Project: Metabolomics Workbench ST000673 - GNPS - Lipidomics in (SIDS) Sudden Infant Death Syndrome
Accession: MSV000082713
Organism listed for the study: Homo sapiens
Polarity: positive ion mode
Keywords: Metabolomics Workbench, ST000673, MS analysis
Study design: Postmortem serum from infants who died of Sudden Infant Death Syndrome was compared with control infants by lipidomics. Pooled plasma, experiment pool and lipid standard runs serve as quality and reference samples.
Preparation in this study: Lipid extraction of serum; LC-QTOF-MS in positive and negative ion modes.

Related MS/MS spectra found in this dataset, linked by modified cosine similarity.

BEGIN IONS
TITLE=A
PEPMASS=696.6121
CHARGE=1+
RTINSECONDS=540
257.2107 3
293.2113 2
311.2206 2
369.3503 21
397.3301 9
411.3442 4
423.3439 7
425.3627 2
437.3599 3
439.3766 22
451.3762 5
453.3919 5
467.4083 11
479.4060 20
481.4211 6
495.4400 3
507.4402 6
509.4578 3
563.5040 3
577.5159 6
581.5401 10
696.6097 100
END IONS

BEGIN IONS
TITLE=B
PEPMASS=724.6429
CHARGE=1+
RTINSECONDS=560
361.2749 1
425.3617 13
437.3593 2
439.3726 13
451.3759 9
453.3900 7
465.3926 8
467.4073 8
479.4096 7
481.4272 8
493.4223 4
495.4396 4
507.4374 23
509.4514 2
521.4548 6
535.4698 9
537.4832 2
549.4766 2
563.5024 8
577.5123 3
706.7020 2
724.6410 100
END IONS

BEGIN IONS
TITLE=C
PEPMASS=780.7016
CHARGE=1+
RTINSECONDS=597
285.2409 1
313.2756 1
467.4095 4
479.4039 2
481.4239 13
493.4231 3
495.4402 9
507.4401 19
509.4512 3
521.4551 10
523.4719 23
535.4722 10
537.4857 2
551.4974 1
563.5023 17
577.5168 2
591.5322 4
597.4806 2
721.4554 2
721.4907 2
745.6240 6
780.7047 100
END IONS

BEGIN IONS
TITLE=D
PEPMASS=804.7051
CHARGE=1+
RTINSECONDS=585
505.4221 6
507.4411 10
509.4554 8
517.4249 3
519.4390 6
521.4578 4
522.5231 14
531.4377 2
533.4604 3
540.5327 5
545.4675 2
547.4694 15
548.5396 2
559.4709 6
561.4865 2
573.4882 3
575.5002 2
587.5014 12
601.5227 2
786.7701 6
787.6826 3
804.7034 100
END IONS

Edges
C = B +C4H8 (56.0587)
B = A +C2H4 (28.0308)
D = C +C2 (24.0035)

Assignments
B: triacylglycerol; TG 41:1; C44H82O6; [M+NH4]+. Sum composition; the individual chains are not resolved.
C: C48H94NO6+; most likely C48H90O6 as [M+NH4]+. No structure assigned.
A: Fragments: 479.4060 C30H55O4+, 467.4083 C29H55O4+, 439.3766 C27H51O4+, 423.3439 C26H47O4+, 397.3301 C24H45O4+, 369.3503 C27H45+. The ion is C42H82NO6+.
D: The ion is C50H94NO6+.
